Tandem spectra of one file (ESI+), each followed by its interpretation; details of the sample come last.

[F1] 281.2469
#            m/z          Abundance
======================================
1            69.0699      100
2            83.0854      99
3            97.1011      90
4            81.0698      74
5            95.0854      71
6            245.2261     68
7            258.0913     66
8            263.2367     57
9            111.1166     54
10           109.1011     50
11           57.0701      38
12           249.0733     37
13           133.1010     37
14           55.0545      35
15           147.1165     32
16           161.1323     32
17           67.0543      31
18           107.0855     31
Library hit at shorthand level: FA 18:2 | C18H32O2 | [M+H]+. tR 2.7 min.
Assigned peaks: 57.0701: C4H9+; 67.0543: C5H7+; 69.0699: C5H9+; 81.0698: C6H9+; 83.0854: C6H11+ (loss of C12H22O2); 95.0854: C7H11+ (loss of C11H22O2); 97.1011: C7H13+ (loss of C11H20O2); 107.0855: C8H11+ (loss of C10H22O2); 109.1011: C8H13+ (loss of C10H20O2); 111.1166: C8H15+ (loss of C10H18O2); 133.1010: C10H13+ (loss of C8H20O2); 147.1165: C11H15+ (loss of C7H18O2); 245.2261: C18H29+ (loss of 2 H2O); 263.2367: C18H31O+ (loss of H2O)

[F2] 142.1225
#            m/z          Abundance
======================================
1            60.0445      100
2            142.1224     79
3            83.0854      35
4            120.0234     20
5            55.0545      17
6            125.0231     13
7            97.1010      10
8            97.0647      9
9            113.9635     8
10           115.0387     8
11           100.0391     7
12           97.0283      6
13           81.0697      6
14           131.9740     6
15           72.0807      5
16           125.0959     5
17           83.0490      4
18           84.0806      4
Ion C8H16NO+, likely [M+H]+ of C8H15NO; structure open. Estimated probability 0.91. tR 2.9 min.
Possible structures for C8H15NO [M+H]+ (probability): 47% N-Cyclohexylacetamide, CC(=O)NC1CCCCC1; 53% something else
Assigned peaks: 55.0545: C4H7+ (loss of C4H9NO); 60.0445: C2H6NO+ (loss of C6H10); 72.0807: C4H10N+ (loss of C4H6O); 81.0697: C6H9+ (loss of C2H7NO); 83.0490: C5H7O+ (loss of C3H9N); 83.0854: C6H11+ (loss of C2H5NO); 84.0806: C5H10N+ (loss of C3H6O); 97.0647: C6H9O+ (loss of C2H7N); 97.1010: C7H13+ (loss of CH3NO); 125.0959: C8H13O+ (loss of NH3); 142.1224: C8H16NO+ precursor

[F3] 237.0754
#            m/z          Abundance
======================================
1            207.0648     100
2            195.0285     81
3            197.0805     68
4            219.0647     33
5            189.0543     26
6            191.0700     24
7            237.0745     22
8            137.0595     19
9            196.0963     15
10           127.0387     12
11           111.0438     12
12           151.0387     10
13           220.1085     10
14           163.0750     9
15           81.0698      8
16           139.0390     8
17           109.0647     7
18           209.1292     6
Ion C12H13O5+, likely [M+H]+ of C12H12O5; structure open. Estimated probability 0.72. tR 2.6 min.
Assigned peaks: 81.0698: C6H9+ (loss of C6H4O5); 109.0647: C7H9O+ (loss of C5H4O4); 111.0438: C6H7O2+ (loss of C6H6O3); 127.0387: C6H7O3+ (loss of C6H6O2); 137.0595: C8H9O2+ (loss of C4H4O3); 139.0390: C7H7O3+ (loss of C5H6O2); 151.0387: C8H7O3+ (loss of C4H6O2); 163.0750: C10H11O2+ (loss of C2H2O3); 189.0543: C11H9O3+ (loss of CH4O2); 191.0700: C11H11O3+ (loss of CH2O2); 195.0285: C9H7O5+ (loss of C3H6); 207.0648: C11H11O4+ (loss of CH2O); 219.0647: C12H11O4+ (loss of H2O); 237.0745: C12H13O5+ precursor

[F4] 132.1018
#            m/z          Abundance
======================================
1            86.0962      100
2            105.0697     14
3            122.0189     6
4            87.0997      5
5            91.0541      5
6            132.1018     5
Ion C6H14NO2+, likely [M+H]+ of C6H13NO2; structure open. Estimated probability 1.00. tR 2.5 min.
Possible structures for C6H13NO2 [M+H]+ (probability): 15% Leucine, CC(C)CC(N)C(=O)O; 4% Isoleucine, CCC(C)C(N)C(=O)O; 4% Norleucine, CCCCC(N)C(=O)O; 77% something else
Assigned peaks: 86.0962: C5H12N+ (loss of CH2O2); 132.1018: C6H14NO2+ precursor

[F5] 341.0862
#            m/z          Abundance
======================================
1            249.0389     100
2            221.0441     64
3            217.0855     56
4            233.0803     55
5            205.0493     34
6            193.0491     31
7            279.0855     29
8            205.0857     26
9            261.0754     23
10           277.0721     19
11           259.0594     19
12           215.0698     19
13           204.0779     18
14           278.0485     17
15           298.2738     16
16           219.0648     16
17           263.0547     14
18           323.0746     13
Level 4: C15H16O9 | [M+H]+. tR 2.7 min.
Assigned peaks: 193.0491: C10H9O4+ (loss of C5H8O5); 204.0779: C12H12O3+•; 205.0493: C11H9O4+ (loss of C4H8O5); 205.0857: C12H13O3+ (loss of C3H4O6); 215.0698: C13H11O3+ (loss of C2H6O6); 217.0855: C13H13O3+ (loss of C2H4O6); 219.0648: C12H11O4+ (loss of C3H6O5); 221.0441: C11H9O5+ (loss of C4H8O4); 233.0803: C13H13O4+ (loss of C2H4O5); 249.0389: C12H9O6+ (loss of C3H8O3); 259.0594: C14H11O5+ (loss of CH6O4); 261.0754: C14H13O5+ (loss of CH4O4); 263.0547: C13H11O6+ (loss of C2H6O3); 279.0855: C14H15O6+ (loss of CH2O3); 323.0746: C15H15O8+ (loss of H2O)

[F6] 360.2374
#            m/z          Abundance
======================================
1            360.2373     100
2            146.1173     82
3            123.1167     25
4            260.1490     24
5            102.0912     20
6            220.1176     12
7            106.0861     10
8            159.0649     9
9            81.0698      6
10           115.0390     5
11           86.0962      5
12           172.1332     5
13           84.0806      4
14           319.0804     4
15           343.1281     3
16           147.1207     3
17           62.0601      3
Ion C18H34NO6+, likely [M+H]+ of C18H33NO6; structure open. Estimated probability 0.96. tR 2.6 min.
Possible structures for C18H33NO6 [M+H]+ (probability): 4% COC(=O)CCC(=O)OC1CC(C)(C)N(OCC(C)(C)O)C(C)(C)C1; 3% CC(C)(O)CON1C(C)(C)CC(OC(=O)CCCC(=O)O)CC1(C)C; 3% CC1(C)CC(O)CC(C)(C)N1CCOCCOC(=O)CCCC(=O)O (in silico); 90% something else
Assigned peaks: 62.0601: C2H8NO+; 81.0698: C6H9+; 84.0806: C5H10N+; 86.0962: C5H12N+; 102.0912: C5H12NO+; 106.0861: C4H12NO2+; 115.0390: C5H7O3+; 123.1167: C9H15+; 146.1173: C7H16NO2+; 159.0649: C7H11O4+; 172.1332: C9H18NO2+ (loss of C9H16O4); 220.1176: C9H18NO5+ (loss of C9H16O); 260.1490: C12H22NO5+ (loss of C6H12O); 360.2373: C18H34NO6+ precursor

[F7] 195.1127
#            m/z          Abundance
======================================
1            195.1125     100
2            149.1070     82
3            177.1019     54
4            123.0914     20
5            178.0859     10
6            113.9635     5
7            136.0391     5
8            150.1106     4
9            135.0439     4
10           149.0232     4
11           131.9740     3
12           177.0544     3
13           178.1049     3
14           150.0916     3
The ion is C10H15N2O2+. Estimated probability 0.99. tR 2.6 min.
Possible structures for C10H14N2O2 [M+H]+ (probability): 11% 3-ethyl-4-(1H-imidazol-5-ylmethyl)oxolan-2-one, CCC1C(=O)OCC1Cc1cnc[nH]1; 7% Laccarin, CC(O)=C1C(O)=NC2C1=NCCC2C; 4% 3-(4,5,6,7-tetrahydro-1H-benzimidazol-2-yl)propanoic acid, O=C(O)CCc1nc2c([nH]1)CCCC2; 78% something else
Assigned peaks: 123.0914: C7H11N2+ (loss of C3H4O2); 135.0439: C8H7O2+ (loss of C2H8N2); 136.0391: C7H6NO2+ (loss of C3H9N); 149.1070: C9H13N2+ (loss of CH2O2); 177.1019: C10H13N2O+ (loss of H2O); 178.0859: C10H12NO2+ (loss of NH3); 195.1125: C10H15N2O2+ precursor

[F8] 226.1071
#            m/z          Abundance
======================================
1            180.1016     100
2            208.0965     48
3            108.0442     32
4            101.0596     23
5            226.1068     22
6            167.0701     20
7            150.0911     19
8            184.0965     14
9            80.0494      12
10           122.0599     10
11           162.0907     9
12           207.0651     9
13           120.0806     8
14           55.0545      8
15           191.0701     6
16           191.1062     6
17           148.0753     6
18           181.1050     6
Ion C11H16NO4+, likely [M+H]+ of C11H15NO4; structure open. Estimated probability 0.98. tR 2.8 min.
Possible structures for C11H15NO4 [M+H]+ (probability): 11% 5-[2-formyl-5-(hydroxymethyl)pyrrol-1-yl]pentanoic acid, O=Cc1ccc(CO)n1CCCCC(=O)O (in silico); 89% something else
Assigned peaks: 55.0545: C4H7+ (loss of C7H9NO4); 80.0494: C5H6N+ (loss of C6H10O4); 101.0596: C5H9O2+ (loss of C6H7NO2); 108.0442: C6H6NO+ (loss of C5H10O3); 120.0806: C8H10N+ (loss of C3H6O4); 122.0599: C7H8NO+ (loss of C4H8O3); 148.0753: C9H10NO+ (loss of C2H6O3); 150.0911: C9H12NO+ (loss of C2H4O3); 162.0907: C10H12NO+ (loss of CH2O2 + H2O); 167.0701: C9H11O3+ (loss of C2H5NO); 180.1016: C10H14NO2+ (loss of CH2O2); 184.0965: C9H14NO3+ (loss of C2H2O); 191.0701: C11H11O3+ (loss of H2O + NH3); 208.0965: C11H14NO3+ (loss of H2O); 226.1068: C11H16NO4+ precursor

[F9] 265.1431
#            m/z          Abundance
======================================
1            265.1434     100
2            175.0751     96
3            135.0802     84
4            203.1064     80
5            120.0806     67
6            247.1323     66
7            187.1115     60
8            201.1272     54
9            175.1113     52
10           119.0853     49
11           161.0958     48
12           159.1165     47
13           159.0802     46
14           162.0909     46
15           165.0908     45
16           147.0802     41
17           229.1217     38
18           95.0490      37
Formula only (level 4): ion C15H21O4+; adduct uncertain. tR 2.6 min.
Assigned peaks: 95.0490: C6H7O+ (loss of C9H14O3); 119.0853: C9H11+ (loss of C6H10O4); 135.0802: C9H11O+ (loss of C6H10O3); 147.0802: C10H11O+ (loss of C5H10O3); 159.0802: C11H11O+ (loss of C4H10O3); 159.1165: C12H15+ (loss of C3H6O4); 161.0958: C11H13O+ (loss of C4H8O3); 165.0908: C10H13O2+ (loss of C5H8O2); 175.0751: C11H11O2+ (loss of C4H10O2); 175.1113: C12H15O+ (loss of C3H6O3); 187.1115: C13H15O+ (loss of C2H6O3); 201.1272: C14H17O+ (loss of CH2O2 + H2O); 203.1064: C13H15O2+ (loss of C2H6O2); 229.1217: C15H17O2+ (loss of 2 H2O); 247.1323: C15H19O3+ (loss of H2O); 265.1434: C15H21O4+ precursor

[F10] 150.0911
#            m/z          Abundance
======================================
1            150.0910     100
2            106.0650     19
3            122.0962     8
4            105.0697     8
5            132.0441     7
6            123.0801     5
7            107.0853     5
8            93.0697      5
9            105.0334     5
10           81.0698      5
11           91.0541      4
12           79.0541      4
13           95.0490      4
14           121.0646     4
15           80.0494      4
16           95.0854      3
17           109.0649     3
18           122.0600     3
The ion is C9H12NO+. Estimated probability 0.99. tR 2.8 min.
Assigned peaks: 79.0541: C6H7+ (loss of C3H5NO); 80.0494: C5H6N+ (loss of C4H6O); 81.0698: C6H9+ (loss of C3H3NO); 91.0541: C7H7+ (loss of C2H5NO); 93.0697: C7H9+ (loss of C2H3NO); 95.0490: C6H7O+ (loss of C3H5N); 95.0854: C7H11+ (loss of C2HNO); 105.0334: C7H5O+ (loss of C2H7N); 105.0697: C8H9+ (loss of CH3NO); 106.0650: C7H8N+ (loss of C2H4O); 107.0853: C8H11+ (loss of HNCO); 109.0649: C7H9O+ (loss of C2H3N); 121.0646: C8H9O+ (loss of CH3N); 122.0600: C7H8NO+ (loss of C2H4); 122.0962: C8H12N+ (loss of CO); 123.0801: C8H11O+ (loss of HCN); 150.0910: C9H12NO+ precursor

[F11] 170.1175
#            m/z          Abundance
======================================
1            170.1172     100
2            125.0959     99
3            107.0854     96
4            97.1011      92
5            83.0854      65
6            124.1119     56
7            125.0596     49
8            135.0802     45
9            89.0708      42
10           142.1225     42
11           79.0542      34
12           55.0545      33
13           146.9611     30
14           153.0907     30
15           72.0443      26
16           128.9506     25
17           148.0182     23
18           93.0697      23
The ion is C9H16NO2+. Estimated probability 1.00. tR 2.7 min.
Assigned peaks: 55.0545: C4H7+ (loss of C5H9NO2); 72.0443: C3H6NO+ (loss of C6H10O); 79.0542: C6H7+ (loss of C3H9NO2); 83.0854: C6H11+ (loss of C3H5NO2); 93.0697: C7H9+ (loss of C2H7NO2); 97.1011: C7H13+ (loss of C2H3NO2); 107.0854: C8H11+ (loss of CH5NO2); 124.1119: C8H14N+ (loss of CH2O2); 125.0596: C7H9O2+ (loss of C2H7N); 125.0959: C8H13O+ (loss of CH3NO); 135.0802: C9H11O+ (loss of H2O + NH3); 142.1225: C8H16NO+ (loss of CO); 153.0907: C9H13O2+ (loss of NH3); 170.1172: C9H16NO2+ precursor

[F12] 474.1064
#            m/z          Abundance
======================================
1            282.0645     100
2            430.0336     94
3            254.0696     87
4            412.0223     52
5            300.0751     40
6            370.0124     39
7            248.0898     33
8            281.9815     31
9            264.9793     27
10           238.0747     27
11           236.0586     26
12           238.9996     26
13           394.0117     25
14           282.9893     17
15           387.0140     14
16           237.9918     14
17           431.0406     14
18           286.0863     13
Unknown. tR 2.8 min.

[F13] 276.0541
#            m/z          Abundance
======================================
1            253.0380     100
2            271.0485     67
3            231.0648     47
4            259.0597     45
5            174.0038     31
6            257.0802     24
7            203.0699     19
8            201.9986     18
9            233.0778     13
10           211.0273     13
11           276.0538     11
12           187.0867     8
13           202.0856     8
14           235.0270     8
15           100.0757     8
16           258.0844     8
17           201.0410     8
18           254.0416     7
No annotation. tR 2.6 min.

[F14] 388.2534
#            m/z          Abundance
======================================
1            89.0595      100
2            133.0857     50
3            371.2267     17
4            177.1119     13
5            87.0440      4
Best structure, with high confidence: Octaethylene glycol, OCCOCCOCCOCCOCCOCCOCCOCCO (C16H34O9, [M+NH4]+). Likely class: Organooxygen compounds. Estimated probability 0.90. tR 2.7 min.
Possible structures for C16H34O9 [M+NH4]+ (probability): 90% Octaethylene glycol, OCCOCCOCCOCCOCCOCCOCCOCCO; 10% something else
Assigned peaks: 89.0595: C4H9O2+ (piece *CCOCCO); 133.0857: C6H13O3+ (piece *CCOCCOCCO); 177.1119: C8H17O4+ (piece *CCOCCOCCOCCO); 371.2267: C16H35O9+ (loss of NH3)

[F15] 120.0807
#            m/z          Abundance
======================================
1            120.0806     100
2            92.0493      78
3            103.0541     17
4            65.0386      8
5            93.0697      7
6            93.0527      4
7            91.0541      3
The ion is C8H10N+. Possibly formed in the source. Estimated probability 1.00. tR 2.9 min.
Assigned peaks: 65.0386: C5H5+ (loss of C3H5N); 92.0493: C6H6N+ (loss of C2H4); 93.0697: C7H9+ (loss of HCN); 103.0541: C8H7+ (loss of NH3); 120.0806: C8H10N+ precursor

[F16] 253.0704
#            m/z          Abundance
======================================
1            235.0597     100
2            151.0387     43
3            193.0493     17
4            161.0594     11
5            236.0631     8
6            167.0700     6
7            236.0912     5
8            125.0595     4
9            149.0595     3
Ion C12H13O6+, likely [M+H]+ of C12H12O6; structure open. Estimated probability 0.99. tR 2.8 min.
Possible structures for C12H12O6 [M+H]+ (probability): 10% Cc1cc(O)cc2c1C(=O)CC(O)(CC(=O)O)O2 (in silico); 6% 5-(2,4-dihydroxy-6-methylphenyl)-3,5-dioxopentanoic acid, Cc1cc(O)cc(O)c1C(=O)CC(=O)CC(=O)O; 6% CC1(O)CC(=O)c2c(CC(=O)O)cc(O)cc2O1 (in silico); 78% something else
Assigned peaks: 151.0387: C8H7O3+ (loss of C4H6O3); 161.0594: C10H9O2+ (loss of C2H4O4); 167.0700: C9H11O3+ (loss of C3H2O3); 193.0493: C10H9O4+ (loss of C2H4O2); 235.0597: C12H11O5+ (loss of H2O)

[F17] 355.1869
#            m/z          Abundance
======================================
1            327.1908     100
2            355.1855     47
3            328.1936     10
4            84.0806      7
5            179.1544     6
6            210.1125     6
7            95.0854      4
The ion is C17H27N2O6+. Estimated probability 0.99. tR 2.7 min.
Assigned peaks: 84.0806: C5H10N+; 179.1544: C11H19N2+ (loss of C6H8O6); 210.1125: C11H16NO3+ (loss of C6H11NO3); 327.1908: C16H27N2O5+ (loss of CO); 355.1855: C17H27N2O6+ precursor

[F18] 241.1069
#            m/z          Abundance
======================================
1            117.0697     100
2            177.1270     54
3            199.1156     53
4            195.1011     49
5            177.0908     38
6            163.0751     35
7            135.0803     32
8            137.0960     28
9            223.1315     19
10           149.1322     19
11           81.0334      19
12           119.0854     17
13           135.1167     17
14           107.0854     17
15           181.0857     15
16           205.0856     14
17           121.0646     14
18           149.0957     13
Ion C12H17O5+, likely [M+H]+ of C12H16O5; structure open. Estimated probability 0.95. tR 2.7 min.
Possible structures for C12H16O5 [M+H]+ (probability): 18% 2-carboxyethyl-5-furanpentanoic acid, O=C(O)CCCCc1ccc(CCC(=O)O)o1; 4% 3-methyl-5-carboxypropyl-2-furanpropanoic acid, Cc1cc(CCCC(=O)O)oc1CCC(=O)O; 78% something else
Assigned peaks: 81.0334: C5H5O+ (loss of C7H12O4); 107.0854: C8H11+ (loss of C4H6O5); 117.0697: C9H9+ (loss of C3H8O5); 119.0854: C9H11+ (loss of C3H6O5); 121.0646: C8H9O+ (loss of C4H8O4); 135.0803: C9H11O+ (loss of C3H6O4); 135.1167: C10H15+ (loss of C2H2O5); 137.0960: C9H13O+ (loss of C3H4O4); 149.0957: C10H13O+ (loss of C2H4O4); 163.0751: C10H11O2+ (loss of C2H6O3); 177.0908: C11H13O2+ (loss of CH2O2 + H2O); 181.0857: C10H13O3+ (loss of C2H4O2); 195.1011: C11H15O3+ (loss of CH2O2); 205.0856: C12H13O3+ (loss of 2 H2O)

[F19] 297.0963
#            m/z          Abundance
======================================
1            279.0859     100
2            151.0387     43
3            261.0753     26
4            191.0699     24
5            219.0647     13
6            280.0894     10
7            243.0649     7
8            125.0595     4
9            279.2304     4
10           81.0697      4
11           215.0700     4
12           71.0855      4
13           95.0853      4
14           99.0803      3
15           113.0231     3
Ion C14H17O7+, likely [M+H]+ of C14H16O7; structure open. Estimated probability 0.98. tR 2.9 min.
Possible structures for C14H16O7 [M+H]+ (probability): 10% Cc1cc(O)cc2c1C(=O)CC(O)(CC(O)CC(=O)O)O2 (in silico); 9% CC(=O)Oc1cc(O)c(C)cc1C(=O)CC(O)CC(=O)O; 81% something else
Assigned peaks: 125.0595: C7H9O2+ (loss of C7H8O5); 151.0387: C8H7O3+ (loss of C6H10O4); 191.0699: C11H11O3+ (loss of C3H6O4); 219.0647: C12H11O4+ (loss of C2H6O3); 243.0649: C14H11O4+ (loss of 3 H2O); 261.0753: C14H13O5+ (loss of 2 H2O); 279.0859: C14H15O6+ (loss of H2O)

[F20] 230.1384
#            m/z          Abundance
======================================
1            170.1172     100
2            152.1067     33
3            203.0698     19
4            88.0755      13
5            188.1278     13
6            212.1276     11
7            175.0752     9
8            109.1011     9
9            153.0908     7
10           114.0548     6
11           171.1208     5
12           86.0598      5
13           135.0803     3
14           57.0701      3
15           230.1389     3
The ion is C11H20NO4+. Estimated probability 1.00. tR 2.5 min.
Assigned peaks: 86.0598: C4H8NO+ (loss of C7H12O3); 88.0755: C4H10NO+ (loss of C7H10O3); 109.1011: C8H13+ (loss of C3H7NO4); 114.0548: C5H8NO2+ (loss of C6H12O2); 152.1067: C9H14NO+ (loss of C2H6O3); 153.0908: C9H13O2+ (loss of C2H7NO2); 170.1172: C9H16NO2+ (loss of C2H4O2); 188.1278: C9H18NO3+ (loss of C2H2O); 212.1276: C11H18NO3+ (loss of H2O); 230.1389: C11H20NO4+ precursor

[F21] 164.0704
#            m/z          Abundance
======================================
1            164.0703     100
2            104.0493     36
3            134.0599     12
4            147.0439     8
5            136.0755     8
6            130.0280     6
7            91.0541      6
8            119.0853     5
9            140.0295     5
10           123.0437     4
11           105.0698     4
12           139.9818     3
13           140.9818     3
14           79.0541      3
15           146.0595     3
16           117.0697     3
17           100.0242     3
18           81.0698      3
The ion is C9H10NO2+. Estimated probability 0.98. tR 2.7 min.
Assigned peaks: 79.0541: C6H7+ (loss of C3H3NO2); 81.0698: C6H9+ (loss of C3HNO2); 91.0541: C7H7+ (loss of C2H3NO2); 104.0493: C7H6N+ (loss of C2H4O2); 105.0698: C8H9+ (loss of CHNO2); 123.0437: C7H7O2+ (loss of C2H3N); 134.0599: C8H8NO+ (loss of CH2O); 136.0755: C8H10NO+ (loss of CO); 146.0595: C9H8NO+ (loss of H2O); 147.0439: C9H7O2+ (loss of NH3); 164.0703: C9H10NO2+ precursor

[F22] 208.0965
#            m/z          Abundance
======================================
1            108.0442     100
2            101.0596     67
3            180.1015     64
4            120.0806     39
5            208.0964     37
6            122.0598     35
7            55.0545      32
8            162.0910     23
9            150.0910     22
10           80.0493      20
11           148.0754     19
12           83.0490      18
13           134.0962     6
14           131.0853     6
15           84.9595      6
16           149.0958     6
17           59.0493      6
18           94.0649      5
The ion is C11H14NO3+. Estimated probability 0.99. tR 2.7 min.
Possible structures (probability): 6% 5-[2-formyl-5-(hydroxymethyl)pyrrol-1-yl]pentanoic acid, O=Cc1ccc(CO)n1CCCCC(=O)O as [M+H-H2O]+ (in silico); 6% CC(C)C1C(=O)OCc2ccc(C=O)n21 as [M+H]+; 3% CC(CC(=O)O)Cn1c(C=O)ccc1CO as [M+H-H2O]+ (in silico); 85% something else
Assigned peaks: 55.0545: C4H7+ (loss of C7H7NO3); 59.0493: C3H7O+ (loss of C8H7NO2); 80.0493: C5H6N+ (loss of C6H8O3); 83.0490: C5H7O+ (loss of C6H7NO2); 94.0649: C6H8N+ (loss of C5H6O3); 101.0596: C5H9O2+ (loss of C6H5NO); 108.0442: C6H6NO+ (loss of C5H8O2); 120.0806: C8H10N+ (loss of C3H4O3); 122.0598: C7H8NO+ (loss of C4H6O2); 131.0853: C10H11+ (loss of CH3NO3); 134.0962: C9H12N+ (loss of C2H2O3); 148.0754: C9H10NO+ (loss of C2H4O2); 149.0958: C10H13O+ (loss of CHNO2); 150.0910: C9H12NO+ (loss of C2H2O2); 162.0910: C10H12NO+ (loss of CH2O2); 180.1015: C10H14NO2+ (loss of CO); 208.0964: C11H14NO3+ precursor

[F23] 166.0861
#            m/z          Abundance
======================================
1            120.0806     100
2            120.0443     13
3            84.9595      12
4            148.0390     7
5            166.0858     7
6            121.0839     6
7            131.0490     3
The ion is C9H12NO2+. Possibly formed in the source. Estimated probability 1.00. tR 2.9 min.
Assigned peaks: 120.0443: C7H6NO+ (loss of C2H6O); 120.0806: C8H10N+ (loss of CH2O2); 166.0858: C9H12NO2+ precursor

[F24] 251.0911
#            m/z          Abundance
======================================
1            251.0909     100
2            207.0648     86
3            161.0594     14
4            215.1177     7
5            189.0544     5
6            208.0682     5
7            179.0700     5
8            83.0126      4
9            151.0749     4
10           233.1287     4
Ion C13H15O5+, likely [M+H]+ of C13H14O5; structure open. Estimated probability 0.96. tR 2.8 min.
Assigned peaks: 83.0126: C4H3O2+ (loss of C9H12O3); 151.0749: C9H11O2+ (loss of C4H4O3); 161.0594: C10H9O2+ (loss of C3H6O3); 179.0700: C10H11O3+ (loss of C3H4O2); 189.0544: C11H9O3+ (loss of C2H6O2); 207.0648: C11H11O4+ (loss of C2H4O); 251.0909: C13H15O5+ precursor

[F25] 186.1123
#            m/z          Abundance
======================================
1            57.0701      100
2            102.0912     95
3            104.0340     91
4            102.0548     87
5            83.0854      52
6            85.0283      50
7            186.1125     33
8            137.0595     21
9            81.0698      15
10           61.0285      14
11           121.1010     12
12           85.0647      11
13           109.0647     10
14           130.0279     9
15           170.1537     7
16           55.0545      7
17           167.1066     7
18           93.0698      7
The ion is C9H16NO3+. Estimated probability 0.93. tR 2.9 min.
Assigned peaks: 55.0545: C4H7+ (loss of C5H9NO3); 57.0701: C4H9+ (loss of C5H7NO3); 61.0285: C2H5O2+ (loss of C7H11NO); 81.0698: C6H9+ (loss of C3H7NO3); 83.0854: C6H11+ (loss of C3H5NO3); 85.0283: C4H5O2+ (loss of C5H11NO); 85.0647: C5H9O+ (loss of C4H7NO2); 93.0698: C7H9+ (loss of C2H7NO3); 102.0548: C4H8NO2+ (loss of C5H8O); 102.0912: C5H12NO+ (loss of C4H4O2); 104.0340: C3H6NO3+ (loss of C6H10); 109.0647: C7H9O+ (loss of C2H7NO2); 137.0595: C8H9O2+ (loss of CH7NO); 186.1125: C9H16NO3+ precursor

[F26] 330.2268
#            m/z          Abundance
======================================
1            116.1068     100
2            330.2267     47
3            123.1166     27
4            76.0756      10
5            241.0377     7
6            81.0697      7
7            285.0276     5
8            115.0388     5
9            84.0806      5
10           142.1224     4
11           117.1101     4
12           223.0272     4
Ion C17H32NO5+, likely [M+H]+ of C17H31NO5; structure open. Likely class: Fatty Acyls. Estimated probability 0.95. tR 2.7 min.
Possible structures for C17H31NO5 [M+H]+ (probability): 9% COCCN1C(C)(C)CC(OC(=O)CCCC(=O)O)CC1(C)C (in silico); 6% COCCN1C(C)(C)CC(OC(=O)CCC(=O)OC)CC1(C)C (in silico); 85% something else
Assigned peaks: 76.0756: C3H10NO+; 81.0697: C6H9+; 84.0806: C5H10N+; 115.0388: C5H7O3+; 116.1068: C6H14NO+; 123.1166: C9H15+; 142.1224: C8H16NO+ (loss of C9H16O4); 330.2267: C17H32NO5+ precursor

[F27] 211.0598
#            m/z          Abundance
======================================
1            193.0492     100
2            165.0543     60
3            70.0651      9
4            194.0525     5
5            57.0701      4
Ion C10H11O5+, likely [M+H]+ of C10H10O5; structure open. Estimated probability 0.98. tR 2.7 min.
Assigned peaks: 165.0543: C9H9O3+ (loss of CH2O2); 193.0492: C10H9O4+ (loss of H2O)

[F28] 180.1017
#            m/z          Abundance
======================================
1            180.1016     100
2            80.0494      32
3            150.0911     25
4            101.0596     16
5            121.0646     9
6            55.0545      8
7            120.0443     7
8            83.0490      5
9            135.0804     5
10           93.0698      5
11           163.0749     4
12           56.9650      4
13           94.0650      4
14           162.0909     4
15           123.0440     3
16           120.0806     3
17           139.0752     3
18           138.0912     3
The ion is C10H14NO2+. Estimated probability 0.99. tR 2.7 min.
Assigned peaks: 55.0545: C4H7+ (loss of C6H7NO2); 80.0494: C5H6N+ (loss of C5H8O2); 83.0490: C5H7O+ (loss of C5H7NO); 93.0698: C7H9+ (loss of C3H5NO2); 94.0650: C6H8N+ (loss of C4H6O2); 101.0596: C5H9O2+ (loss of C5H5N); 120.0443: C7H6NO+ (loss of C3H8O); 120.0806: C8H10N+ (loss of C2H4O2); 121.0646: C8H9O+ (loss of C2H5NO); 123.0440: C7H7O2+ (loss of C3H7N); 135.0804: C9H11O+ (loss of CH3NO); 138.0912: C8H12NO+ (loss of C2H2O); 139.0752: C8H11O2+ (loss of C2H3N); 150.0911: C9H12NO+ (loss of CH2O); 162.0909: C10H12NO+ (loss of H2O); 163.0749: C10H11O2+ (loss of NH3); 180.1016: C10H14NO2+ precursor

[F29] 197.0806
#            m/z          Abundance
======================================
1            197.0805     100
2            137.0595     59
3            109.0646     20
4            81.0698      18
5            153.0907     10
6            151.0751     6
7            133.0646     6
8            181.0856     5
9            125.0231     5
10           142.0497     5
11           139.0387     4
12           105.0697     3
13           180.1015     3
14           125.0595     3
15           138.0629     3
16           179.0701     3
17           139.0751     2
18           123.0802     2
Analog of Terrein (CCCC1CC(=O)C(=O)C1=O); mass difference +42.0106, +C2H2O. That gives C10H12O4 ([M+H]+). The formula is firmer than the structure. tR 2.7 min.
Assigned peaks: 81.0698: C6H9+ (loss of C4H4O4); 109.0646: C7H9O+ (loss of C3H4O3); 123.0802: C8H11O+ (loss of C2H2O3); 133.0646: C9H9O+ (loss of CH2O2 + H2O); 137.0595: C8H9O2+ (loss of C2H4O2); 151.0751: C9H11O2+ (loss of CH2O2); 179.0701: C10H11O3+ (loss of H2O); 197.0805: C10H13O4+ precursor

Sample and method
Source: Alternaria
MS platform: Q Exactive
Study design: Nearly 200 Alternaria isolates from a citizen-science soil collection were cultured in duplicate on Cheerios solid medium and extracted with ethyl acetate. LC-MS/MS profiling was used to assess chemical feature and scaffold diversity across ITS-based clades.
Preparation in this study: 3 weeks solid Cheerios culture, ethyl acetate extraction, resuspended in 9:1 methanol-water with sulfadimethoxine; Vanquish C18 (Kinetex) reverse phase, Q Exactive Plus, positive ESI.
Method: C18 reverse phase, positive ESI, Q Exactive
Material: fungal culture extract
Extract: ethyl acetate
Time: 3 weeks
Project: Chemical and Genetic Fungal Diversity
Repository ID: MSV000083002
